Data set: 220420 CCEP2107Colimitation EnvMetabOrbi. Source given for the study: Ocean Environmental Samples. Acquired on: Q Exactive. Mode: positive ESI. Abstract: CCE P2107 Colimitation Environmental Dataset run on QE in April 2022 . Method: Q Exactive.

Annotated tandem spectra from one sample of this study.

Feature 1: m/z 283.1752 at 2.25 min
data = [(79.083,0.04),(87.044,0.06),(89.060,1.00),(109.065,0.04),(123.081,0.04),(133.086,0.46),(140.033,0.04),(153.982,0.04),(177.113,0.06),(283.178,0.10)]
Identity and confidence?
Ion formula C12H27O7+; adduct and structure open.
Annotated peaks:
m/z 283.178 C12H27O7+ precursor
m/z 177.113 C8H17O4+
m/z 133.086 C6H13O3+
m/z 123.081 C8H11O+
m/z 89.060 C4H9O2+
m/z 87.044 C4H7O2+

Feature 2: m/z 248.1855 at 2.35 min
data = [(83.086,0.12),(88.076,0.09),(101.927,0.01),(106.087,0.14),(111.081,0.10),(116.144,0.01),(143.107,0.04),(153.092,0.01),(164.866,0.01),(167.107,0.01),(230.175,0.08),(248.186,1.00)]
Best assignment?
Ion formula C12H26NO4+; adduct and structure open.
Annotated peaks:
m/z 248.186 C12H26NO4+ precursor
m/z 230.175 C12H24NO3+ loss of H2O
m/z 167.107 C10H15O2+ loss of C2H11NO2
m/z 153.092 C9H13O2+ loss of C3H13NO2
m/z 143.107 C8H15O2+
m/z 116.144 C7H18N+
m/z 111.081 C7H11O+
m/z 106.087 C4H12NO2+
m/z 88.076 C4H10NO+
m/z 83.086 C6H11+

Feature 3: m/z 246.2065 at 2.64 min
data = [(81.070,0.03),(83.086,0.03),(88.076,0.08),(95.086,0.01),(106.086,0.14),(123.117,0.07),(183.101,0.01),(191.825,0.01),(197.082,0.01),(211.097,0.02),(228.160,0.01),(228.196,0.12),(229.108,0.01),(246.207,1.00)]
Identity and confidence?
C13H28NO3+; most likely C13H27NO3 as [M+H]+. No structure assigned.
Annotated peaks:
m/z 246.207 C13H28NO3+ precursor
m/z 228.196 C13H26NO2+ loss of H2O
m/z 123.117 C9H15+
m/z 106.086 C4H12NO2+
m/z 95.086 C7H11+
m/z 88.076 C4H10NO+
m/z 83.086 C6H11+
m/z 81.070 C6H9+

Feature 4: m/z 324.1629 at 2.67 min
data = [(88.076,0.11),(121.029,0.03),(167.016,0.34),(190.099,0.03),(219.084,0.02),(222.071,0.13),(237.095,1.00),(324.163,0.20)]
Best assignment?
Best ion formula, uncertain: C17H26NO3S+.
Ranked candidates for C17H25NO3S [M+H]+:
CS(=O)c1ccc(C(=O)CCC(C)(C)N2CCOCC2)cc1 (in silico), p=14%
none of these, p=86%
Annotated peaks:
m/z 324.163 C17H26NO3S+ precursor
m/z 237.095 C13H17O2S+ loss of C4H9NO
m/z 222.071 C12H14O2S+•
m/z 167.016 C8H7O2S+
m/z 88.076 C4H10NO+

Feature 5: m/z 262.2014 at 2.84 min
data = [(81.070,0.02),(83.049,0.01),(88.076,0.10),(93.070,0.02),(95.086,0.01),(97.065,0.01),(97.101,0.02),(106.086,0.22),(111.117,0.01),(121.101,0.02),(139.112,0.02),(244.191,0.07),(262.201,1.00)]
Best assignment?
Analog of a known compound (O=C(CCCCCCCCCO)N(CCO)CCO); mass difference -14.0157, -CH2. 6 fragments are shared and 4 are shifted. So [M+H]+ of C13H27NO4. Reads as one CH2 fewer (demethylated form or lower homolog). The link is tentative.
Annotated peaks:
m/z 262.201 C13H28NO4+ precursor
m/z 244.191 C13H26NO3+ loss of H2O
m/z 139.112 C9H15O+
m/z 121.101 C9H13+
m/z 111.117 C8H15+
m/z 106.086 C4H12NO2+
m/z 97.101 C7H13+
m/z 97.065 C6H9O+
m/z 95.086 C7H11+
m/z 93.070 C7H9+
m/z 88.076 C4H10NO+
m/z 83.049 C5H7O+
m/z 81.070 C6H9+

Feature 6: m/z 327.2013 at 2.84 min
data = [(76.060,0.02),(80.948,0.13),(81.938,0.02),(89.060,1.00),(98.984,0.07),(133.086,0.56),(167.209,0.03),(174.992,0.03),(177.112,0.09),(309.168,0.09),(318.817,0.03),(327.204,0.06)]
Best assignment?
[M+H]+ of C14H30O8: heptaethylene glycol, OCCOCCOCCOCCOCCOCCOCCO.
Ranked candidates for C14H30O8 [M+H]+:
heptaethylene glycol, OCCOCCOCCOCCOCCOCCOCCO, p=95%
none of these, p=5%
Annotated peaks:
m/z 327.204 C14H31O8+ precursor
m/z 177.112 C8H17O4+ (*CCOCCOCCOCCO)
m/z 133.086 C6H13O3+ (*CCOCCOCCO)
m/z 89.060 C4H9O2+ (*CCOCCO)

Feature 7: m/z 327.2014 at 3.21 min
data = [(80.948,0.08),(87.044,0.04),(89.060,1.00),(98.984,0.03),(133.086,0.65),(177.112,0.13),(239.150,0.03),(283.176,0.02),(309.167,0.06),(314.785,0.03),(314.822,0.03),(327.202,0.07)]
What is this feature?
[M+H]+ of C14H30O8: heptaethylene glycol, OCCOCCOCCOCCOCCOCCOCCO. Class: Organooxygen compounds.
Ranked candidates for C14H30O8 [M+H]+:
heptaethylene glycol, OCCOCCOCCOCCOCCOCCOCCO, p=97%
none of these, p=3%
Annotated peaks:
m/z 327.202 C14H31O8+ precursor
m/z 177.112 C8H17O4+ (*CCOCCOCCOCCO)
m/z 133.086 C6H13O3+ (*CCOCCOCCO)
m/z 89.060 C4H9O2+ (*CCOCCO)
m/z 87.044 C4H7O2+

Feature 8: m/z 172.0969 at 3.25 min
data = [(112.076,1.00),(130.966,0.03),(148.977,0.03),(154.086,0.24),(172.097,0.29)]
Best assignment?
C8H14NO3+; most likely C8H13NO3 as [M+H]+. No structure assigned.
Annotated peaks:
m/z 172.097 C8H14NO3+ precursor
m/z 154.086 C8H12NO2+ loss of H2O
m/z 112.076 C6H10NO+ loss of C2H4O2

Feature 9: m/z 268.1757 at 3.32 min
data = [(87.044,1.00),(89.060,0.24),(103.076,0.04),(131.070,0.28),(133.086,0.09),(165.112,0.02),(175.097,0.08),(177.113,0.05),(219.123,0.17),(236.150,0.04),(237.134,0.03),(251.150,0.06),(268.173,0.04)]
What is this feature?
C11H26NO6+; most likely C11H22O6 as [M+NH4]+. No structure assigned.
Ranked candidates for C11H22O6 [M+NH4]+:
methyl 3-[2-[2-(2-methoxyethoxy)ethoxy]ethoxy]propanoate, COCCOCCOCCOCCC(=O)OC, p=12%
none of these, p=88%
Annotated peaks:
m/z 268.173 C11H26NO6+ precursor
m/z 251.150 C11H23O6+ loss of NH3
m/z 219.123 C10H19O5+ loss of CH7NO
m/z 177.113 C8H17O4+ loss of C3H9NO2
m/z 175.097 C8H15O4+ loss of C3H11NO2
m/z 133.086 C6H13O3+
m/z 131.070 C6H11O3+
m/z 89.060 C4H9O2+
m/z 87.044 C4H7O2+

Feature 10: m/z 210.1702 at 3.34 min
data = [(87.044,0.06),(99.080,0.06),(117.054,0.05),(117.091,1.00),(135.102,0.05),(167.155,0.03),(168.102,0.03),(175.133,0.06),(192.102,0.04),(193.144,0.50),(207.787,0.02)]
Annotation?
C9H24NO4+; most likely C9H20O4 as [M+NH4]+. No structure assigned.
Ranked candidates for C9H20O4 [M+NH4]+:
1-[2-(2-hydroxypropoxy)propoxy]propan-2-ol, CC(O)COCC(C)OCC(C)O, p=12%
3-[3-(3-hydroxypropoxy)propoxy]propan-1-ol, OCCCOCCCOCCCO, p=8%
none of these, p=80%
Annotated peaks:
m/z 193.144 C9H21O4+ loss of NH3
m/z 175.133 C9H19O3+ loss of H2O + NH3
m/z 135.102 C6H15O3+ loss of C3H9NO
m/z 117.091 C6H13O2+ loss of C3H11NO2
m/z 99.080 C6H11O+
m/z 87.044 C4H7O2+

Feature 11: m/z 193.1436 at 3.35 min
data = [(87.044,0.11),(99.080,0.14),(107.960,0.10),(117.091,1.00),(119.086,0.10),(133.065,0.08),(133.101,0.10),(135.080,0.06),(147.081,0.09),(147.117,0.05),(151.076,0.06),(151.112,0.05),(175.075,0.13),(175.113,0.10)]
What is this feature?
C9H21O4+; most likely C9H20O4 as [M+H]+. No structure assigned.
Annotated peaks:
m/z 117.091 C6H13O2+ loss of C3H8O2
m/z 99.080 C6H11O+ loss of C3H10O3
m/z 87.044 C4H7O2+

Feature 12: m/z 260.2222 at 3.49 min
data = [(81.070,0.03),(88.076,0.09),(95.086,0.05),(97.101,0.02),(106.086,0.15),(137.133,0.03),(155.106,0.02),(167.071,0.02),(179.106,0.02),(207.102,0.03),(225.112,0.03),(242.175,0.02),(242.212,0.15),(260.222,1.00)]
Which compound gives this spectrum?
Ion formula C14H30NO3+; adduct and structure open.
Annotated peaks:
m/z 260.222 C14H30NO3+ precursor
m/z 242.212 C14H28NO2+ loss of H2O
m/z 137.133 C10H17+
m/z 106.086 C4H12NO2+
m/z 97.101 C7H13+
m/z 95.086 C7H11+
m/z 88.076 C4H10NO+
m/z 81.070 C6H9+

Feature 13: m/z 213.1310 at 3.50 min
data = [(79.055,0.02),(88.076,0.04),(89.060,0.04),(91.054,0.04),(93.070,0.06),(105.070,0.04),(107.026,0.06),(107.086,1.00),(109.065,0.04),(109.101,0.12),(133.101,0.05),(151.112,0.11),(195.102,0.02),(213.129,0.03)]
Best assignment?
Ion formula C12H21OS+; adduct and structure open.
Annotated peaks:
m/z 213.129 C12H21OS+ precursor
m/z 151.112 C10H15O+ loss of C2H6S
m/z 133.101 C10H13+ loss of C2H8OS
m/z 109.101 C8H13+
m/z 107.086 C8H11+
m/z 93.070 C7H9+
m/z 91.054 C7H7+

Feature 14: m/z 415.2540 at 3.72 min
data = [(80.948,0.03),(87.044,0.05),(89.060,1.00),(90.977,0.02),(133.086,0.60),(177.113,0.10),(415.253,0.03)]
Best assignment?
Level 3: C18H38O10 | [M+H]+ | Nonaethylene glycol or isomer | O(CCOCCOCCO)CCOCCOCCOCCOCCOCCO.
Annotated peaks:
m/z 415.253 C18H39O10+ precursor
m/z 177.113 C8H17O4+
m/z 133.086 C6H13O3+
m/z 89.060 C4H9O2+
m/z 87.044 C4H7O2+

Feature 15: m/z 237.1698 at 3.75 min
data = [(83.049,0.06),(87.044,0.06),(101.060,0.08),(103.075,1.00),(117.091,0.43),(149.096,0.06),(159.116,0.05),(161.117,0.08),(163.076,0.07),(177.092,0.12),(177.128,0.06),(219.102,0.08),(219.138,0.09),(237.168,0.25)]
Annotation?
C11H25O5+; most likely C11H24O5 as [M+H]+. No structure assigned.
Ranked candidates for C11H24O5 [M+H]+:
CC(O)COC(C)COC(C)COCCO, p=29%
CC(CO)OCC(C)OCC(C)OCCO (in silico), p=6%
none of these, p=65%
Annotated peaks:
m/z 237.168 C11H25O5+ precursor
m/z 161.117 C8H17O3+ loss of C3H8O2
m/z 149.096 C10H13O+ loss of CH12O4
m/z 117.091 C6H13O2+
m/z 103.075 C5H11O2+
m/z 101.060 C5H9O2+
m/z 87.044 C4H7O2+
m/z 83.049 C5H7O+

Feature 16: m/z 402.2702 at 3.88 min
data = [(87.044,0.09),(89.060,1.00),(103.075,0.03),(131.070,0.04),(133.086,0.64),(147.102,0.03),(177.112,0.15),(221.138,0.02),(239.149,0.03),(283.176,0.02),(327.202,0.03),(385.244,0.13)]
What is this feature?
C17H40NO9+; most likely C17H36O9 as [M+NH4]+. No structure assigned.
Ranked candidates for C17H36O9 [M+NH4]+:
COCCOCCOCCOCCOCCOCCOCCOCCO, p=23%
OCCOCCOCCOCCCOCCOCCOCCOCCO (in silico), p=6%
OCCOCCOCCCOCCOCCOCCOCCOCCO (in silico), p=3%
none of these, p=68%
Annotated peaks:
m/z 385.244 C17H37O9+ loss of NH3
m/z 177.112 C8H17O4+
m/z 133.086 C6H13O3+
m/z 89.060 C4H9O2+
m/z 87.044 C4H7O2+

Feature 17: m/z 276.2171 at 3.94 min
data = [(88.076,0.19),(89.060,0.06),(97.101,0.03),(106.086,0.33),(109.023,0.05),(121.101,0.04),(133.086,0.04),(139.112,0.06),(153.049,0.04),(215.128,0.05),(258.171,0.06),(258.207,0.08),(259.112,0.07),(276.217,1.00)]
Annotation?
C14H30NO4+; most likely C14H29NO4 as [M+H]+. No structure assigned.
Annotated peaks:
m/z 276.217 C14H30NO4+ precursor
m/z 258.207 C14H28NO3+ loss of H2O
m/z 139.112 C9H15O+
m/z 121.101 C9H13+
m/z 106.086 C4H12NO2+
m/z 97.101 C7H13+
m/z 88.076 C4H10NO+

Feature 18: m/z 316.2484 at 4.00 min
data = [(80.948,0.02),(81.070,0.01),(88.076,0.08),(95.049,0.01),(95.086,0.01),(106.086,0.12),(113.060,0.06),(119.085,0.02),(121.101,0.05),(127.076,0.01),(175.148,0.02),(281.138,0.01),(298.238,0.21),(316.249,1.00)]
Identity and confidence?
Ion formula C17H34NO4+; adduct and structure open.
Annotated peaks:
m/z 316.249 C17H34NO4+ precursor
m/z 298.238 C17H32NO3+ loss of H2O
m/z 127.076 C7H11O2+
m/z 121.101 C9H13+
m/z 119.085 C9H11+
m/z 113.060 C6H9O2+
m/z 106.086 C4H12NO2+
m/z 95.086 C7H11+
m/z 95.049 C6H7O+
m/z 88.076 C4H10NO+
m/z 81.070 C6H9+

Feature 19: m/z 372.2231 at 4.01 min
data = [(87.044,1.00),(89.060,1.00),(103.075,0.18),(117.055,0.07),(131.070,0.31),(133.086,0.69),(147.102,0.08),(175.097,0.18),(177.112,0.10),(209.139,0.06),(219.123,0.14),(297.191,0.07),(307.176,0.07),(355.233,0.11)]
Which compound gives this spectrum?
C15H34NO9+; most likely C15H30O9 as [M+NH4]+. No structure assigned.
Ranked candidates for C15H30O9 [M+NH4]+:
O=C(O)CCOCCOCCOCCOCCOCCOCCO, p=12%
CC(=O)OCCOCCOCCOCCOCCOCCOCO (in silico), p=5%
CC(=O)OCOCCOCCOCCOCCOCCOCCO (in silico), p=4%
none of these, p=79%
Annotated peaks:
m/z 307.176 C14H27O7+ loss of CH7NO2
m/z 297.191 C13H29O7+ loss of C2H5NO2
m/z 209.139 C9H21O5+
m/z 177.112 C8H17O4+
m/z 175.097 C8H15O4+
m/z 147.102 C7H15O3+
m/z 133.086 C6H13O3+
m/z 131.070 C6H11O3+
m/z 117.055 C5H9O3+
m/z 103.075 C5H11O2+
m/z 89.060 C4H9O2+
m/z 87.044 C4H7O2+

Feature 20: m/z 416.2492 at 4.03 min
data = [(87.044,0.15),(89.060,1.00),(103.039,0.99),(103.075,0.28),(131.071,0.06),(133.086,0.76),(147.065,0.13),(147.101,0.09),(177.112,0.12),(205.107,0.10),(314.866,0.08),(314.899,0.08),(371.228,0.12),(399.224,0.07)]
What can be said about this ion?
C17H38NO10+; most likely C17H34O10 as [M+NH4]+. No structure assigned.
Ranked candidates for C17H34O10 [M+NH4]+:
COC(=O)COCCOCCOCCOCCOCCOCCOCCO, p=37%
O=C(O)CCOCCOCCOCCOCCOCCOCCOCCO, p=7%
none of these, p=56%
Annotated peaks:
m/z 399.224 C17H35O10+ loss of NH3
m/z 371.228 C16H35O9+ loss of CH3NO
m/z 205.107 C9H17O5+
m/z 177.112 C8H17O4+
m/z 147.101 C7H15O3+
m/z 147.065 C6H11O4+
m/z 133.086 C6H13O3+
m/z 131.071 C6H11O3+
m/z 103.075 C5H11O2+
m/z 103.039 C4H7O3+
m/z 89.060 C4H9O2+
m/z 87.044 C4H7O2+
